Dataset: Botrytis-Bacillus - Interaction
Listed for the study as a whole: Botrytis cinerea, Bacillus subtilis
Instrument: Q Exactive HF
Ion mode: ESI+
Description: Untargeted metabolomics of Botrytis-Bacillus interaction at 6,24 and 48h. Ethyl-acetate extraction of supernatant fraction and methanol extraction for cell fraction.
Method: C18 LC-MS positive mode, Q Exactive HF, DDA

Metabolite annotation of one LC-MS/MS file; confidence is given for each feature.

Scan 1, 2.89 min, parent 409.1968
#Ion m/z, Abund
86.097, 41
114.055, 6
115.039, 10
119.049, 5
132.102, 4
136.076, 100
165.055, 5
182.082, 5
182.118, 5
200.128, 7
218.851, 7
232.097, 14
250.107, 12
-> C20H29N2O7+; most likely C20H28N2O7 as [M+H]+. No structure assigned. Class: Carboxylic acids and derivatives.

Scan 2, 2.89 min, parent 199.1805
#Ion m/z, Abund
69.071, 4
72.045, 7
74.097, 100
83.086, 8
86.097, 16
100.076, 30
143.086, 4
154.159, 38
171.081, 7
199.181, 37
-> Composition C11H23N2O+; not identified further. May be an in-source fragment.

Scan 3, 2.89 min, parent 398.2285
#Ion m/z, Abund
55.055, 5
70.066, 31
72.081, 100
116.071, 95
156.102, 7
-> C19H32N3O6+; most likely C19H31N3O6 as [M+H]+. No structure assigned. Class: Carboxylic acids and derivatives.

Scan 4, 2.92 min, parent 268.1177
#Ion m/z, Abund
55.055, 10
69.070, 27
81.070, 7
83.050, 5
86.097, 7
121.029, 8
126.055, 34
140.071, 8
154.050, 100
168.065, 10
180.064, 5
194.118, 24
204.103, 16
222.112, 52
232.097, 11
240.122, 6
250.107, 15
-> Composition C13H18NO5+; not identified further. Class: Carboxylic acids and derivatives. May be an in-source fragment.

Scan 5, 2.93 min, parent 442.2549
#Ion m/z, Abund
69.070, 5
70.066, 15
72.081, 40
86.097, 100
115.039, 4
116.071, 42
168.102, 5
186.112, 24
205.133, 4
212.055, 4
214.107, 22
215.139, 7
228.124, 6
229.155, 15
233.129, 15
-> C21H36N3O7+; most likely C21H35N3O7 as [M+H]+. No structure assigned. Class: Carboxylic acids and derivatives.

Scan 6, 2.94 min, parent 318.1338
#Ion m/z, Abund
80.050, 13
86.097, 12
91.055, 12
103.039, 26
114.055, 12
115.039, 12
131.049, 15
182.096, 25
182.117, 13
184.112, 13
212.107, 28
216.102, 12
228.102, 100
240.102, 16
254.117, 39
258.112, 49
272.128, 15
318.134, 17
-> C17H20NO5+; most likely C17H19NO5 as [M+H]+. No structure assigned.

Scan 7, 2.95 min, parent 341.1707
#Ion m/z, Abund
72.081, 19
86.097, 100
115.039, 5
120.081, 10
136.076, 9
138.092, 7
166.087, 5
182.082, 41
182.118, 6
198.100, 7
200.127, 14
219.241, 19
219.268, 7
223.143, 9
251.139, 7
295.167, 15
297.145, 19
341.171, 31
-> C16H25N2O6+; most likely C16H24N2O6 as [M+H]+. No structure assigned.
Candidates for C16H24N2O6 [M+H]+, with the chance of each: Miridesap, O=C(O)C1CCCN1C(=O)CCCCC(=O)N1CCCC1C(=O)O: 17%; none of these: 83%

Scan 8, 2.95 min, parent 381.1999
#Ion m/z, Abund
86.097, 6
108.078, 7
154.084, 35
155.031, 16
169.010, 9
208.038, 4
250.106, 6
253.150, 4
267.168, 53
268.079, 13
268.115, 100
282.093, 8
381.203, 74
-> Unassigned.

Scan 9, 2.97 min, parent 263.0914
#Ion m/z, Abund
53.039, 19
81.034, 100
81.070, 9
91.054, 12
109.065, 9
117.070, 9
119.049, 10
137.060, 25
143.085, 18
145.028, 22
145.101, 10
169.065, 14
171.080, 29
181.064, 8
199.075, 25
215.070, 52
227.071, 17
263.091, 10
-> Composition C14H15O5+; not identified further.

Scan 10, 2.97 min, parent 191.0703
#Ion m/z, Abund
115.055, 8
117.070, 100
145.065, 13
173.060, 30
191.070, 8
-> Composition C11H11O3+; not identified further.

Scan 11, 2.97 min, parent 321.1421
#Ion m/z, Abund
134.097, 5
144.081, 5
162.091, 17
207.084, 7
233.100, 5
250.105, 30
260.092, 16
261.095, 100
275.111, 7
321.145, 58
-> No annotation.

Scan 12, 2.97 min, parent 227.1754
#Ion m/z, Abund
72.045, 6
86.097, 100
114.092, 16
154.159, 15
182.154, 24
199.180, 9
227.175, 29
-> Composition C12H23N2O2+; not identified further. Class: Carboxylic acids and derivatives.

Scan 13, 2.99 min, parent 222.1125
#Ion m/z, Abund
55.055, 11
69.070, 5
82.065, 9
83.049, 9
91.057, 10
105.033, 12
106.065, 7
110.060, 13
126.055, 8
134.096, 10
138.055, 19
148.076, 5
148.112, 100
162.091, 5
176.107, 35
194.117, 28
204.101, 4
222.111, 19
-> C12H16NO3+; most likely C12H15NO3 as [M+H]+. No structure assigned.
Candidates for C12H15NO3 [M+H]+, with the chance of each: CCC(C)C1C(=O)OCc2ccc(C=O)n21: 15%; CC(C)CC1C(=O)OCc2ccc(C=O)n21: 12%; Cc1ccc(C=O)n1C1C(=O)OC(C)C1C (in silico): 3%; none of these: 70%

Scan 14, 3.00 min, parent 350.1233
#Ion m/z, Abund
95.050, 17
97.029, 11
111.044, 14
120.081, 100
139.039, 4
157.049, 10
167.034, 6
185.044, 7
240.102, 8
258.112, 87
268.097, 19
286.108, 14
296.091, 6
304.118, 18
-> C17H20NO7+; most likely C17H19NO7 as [M+H]+. No structure assigned. Class: Carboxylic acids and derivatives.

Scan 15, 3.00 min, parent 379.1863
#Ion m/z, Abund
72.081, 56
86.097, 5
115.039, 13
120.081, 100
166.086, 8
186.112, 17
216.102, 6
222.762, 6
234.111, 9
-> C19H27N2O6+; most likely C19H26N2O6 as [M+H]+. No structure assigned. Class: Carboxylic acids and derivatives.
Candidates for C19H26N2O6 [M+H]+, with the chance of each: CC(C)C(NC(=O)C(Cc1ccccc1)NC(=O)CCCC(=O)O)C(=O)O (in silico): 12%; none of these: 88%

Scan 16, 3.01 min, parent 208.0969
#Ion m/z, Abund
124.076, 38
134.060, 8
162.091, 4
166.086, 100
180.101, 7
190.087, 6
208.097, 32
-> C11H14NO3+; most likely C11H13NO3 as [M+H]+. No structure assigned.

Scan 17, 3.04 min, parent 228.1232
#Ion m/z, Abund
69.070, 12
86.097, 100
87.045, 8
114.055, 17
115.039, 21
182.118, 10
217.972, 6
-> Composition C11H18NO4+; not identified further.

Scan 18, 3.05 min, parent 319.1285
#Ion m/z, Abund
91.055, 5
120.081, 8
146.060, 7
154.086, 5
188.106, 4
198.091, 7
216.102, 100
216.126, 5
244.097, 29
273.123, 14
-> C16H19N2O5+; most likely C16H18N2O5 as [M+H]+. No structure assigned. Class: Carboxylic acids and derivatives.

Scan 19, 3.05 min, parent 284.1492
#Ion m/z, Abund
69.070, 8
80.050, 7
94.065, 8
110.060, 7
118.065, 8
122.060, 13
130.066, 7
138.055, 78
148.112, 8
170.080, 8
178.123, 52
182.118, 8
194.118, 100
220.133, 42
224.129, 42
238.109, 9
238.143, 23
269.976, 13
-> Composition C14H22NO5+; not identified further. Class: Carboxylic acids and derivatives.

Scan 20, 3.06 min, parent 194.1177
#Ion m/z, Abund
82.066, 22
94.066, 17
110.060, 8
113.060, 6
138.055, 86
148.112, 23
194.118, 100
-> Composition C11H16NO2+; not identified further. May be an in-source fragment.

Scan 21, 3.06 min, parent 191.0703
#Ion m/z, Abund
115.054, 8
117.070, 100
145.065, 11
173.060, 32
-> Composition C11H11O3+; not identified further.

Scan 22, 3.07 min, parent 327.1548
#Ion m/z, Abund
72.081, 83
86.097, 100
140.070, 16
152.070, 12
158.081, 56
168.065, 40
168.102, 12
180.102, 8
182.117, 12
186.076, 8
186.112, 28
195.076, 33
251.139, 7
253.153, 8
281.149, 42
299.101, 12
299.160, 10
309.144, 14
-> C15H23N2O6+; most likely C15H22N2O6 as [M+H]+. No structure assigned.

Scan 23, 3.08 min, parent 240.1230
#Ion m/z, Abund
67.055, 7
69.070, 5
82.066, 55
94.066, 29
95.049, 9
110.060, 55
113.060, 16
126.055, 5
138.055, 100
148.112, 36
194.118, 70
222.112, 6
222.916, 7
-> C12H18NO4+; most likely C12H17NO4 as [M+H]+. No structure assigned.

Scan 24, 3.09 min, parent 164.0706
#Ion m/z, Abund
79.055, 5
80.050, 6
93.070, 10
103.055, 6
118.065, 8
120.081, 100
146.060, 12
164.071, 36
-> C9H10NO2+; most likely C9H9NO2 as [M+H]+. No structure assigned.

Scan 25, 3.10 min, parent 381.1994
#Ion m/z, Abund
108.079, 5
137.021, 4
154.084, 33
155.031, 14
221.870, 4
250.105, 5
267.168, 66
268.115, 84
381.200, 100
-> C17H30N2NaO6+; most likely C17H30N2O6 as [M+Na]+. No structure assigned. Class: Carboxylic acids and derivatives.
Candidates for C17H30N2O6 [M+Na]+, with the chance of each: CC(C)CC(NC(=O)C(CC(C)C)NC(=O)CCCC(=O)O)C(=O)O (in silico): 14%; CCC(C)C(NC(=O)C(CC(C)C)NC(=O)CCCC(=O)O)C(=O)O (in silico): 3%; none of these: 83%

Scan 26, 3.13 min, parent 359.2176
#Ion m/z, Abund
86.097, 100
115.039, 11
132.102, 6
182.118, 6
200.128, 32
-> C17H31N2O6+; most likely C17H30N2O6 as [M+H]+. No structure assigned. Class: Carboxylic acids and derivatives.
Candidates for C17H30N2O6 [M+H]+, with the chance of each: CCC(C)C(NC(=O)C(NC(=O)CCCC(=O)O)C(C)CC)C(=O)O (in silico): 12%; none of these: 88%

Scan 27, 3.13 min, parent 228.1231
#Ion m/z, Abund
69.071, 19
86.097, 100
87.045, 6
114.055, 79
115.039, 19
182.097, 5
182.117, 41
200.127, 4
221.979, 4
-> Composition C11H18NO4+; not identified further. Class: Carboxylic acids and derivatives.

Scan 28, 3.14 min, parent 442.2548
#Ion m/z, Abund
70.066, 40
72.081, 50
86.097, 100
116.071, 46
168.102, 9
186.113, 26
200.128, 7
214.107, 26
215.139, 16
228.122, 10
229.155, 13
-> C21H36N3O7+; most likely C21H35N3O7 as [M+H]+. No structure assigned. Class: Carboxylic acids and derivatives.

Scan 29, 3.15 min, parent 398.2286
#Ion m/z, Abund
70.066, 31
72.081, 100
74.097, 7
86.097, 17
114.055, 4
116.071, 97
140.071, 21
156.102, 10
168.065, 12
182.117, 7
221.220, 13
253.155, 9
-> C19H32N3O6+; most likely C19H31N3O6 as [M+H]+. No structure assigned. Class: Carboxylic acids and derivatives.
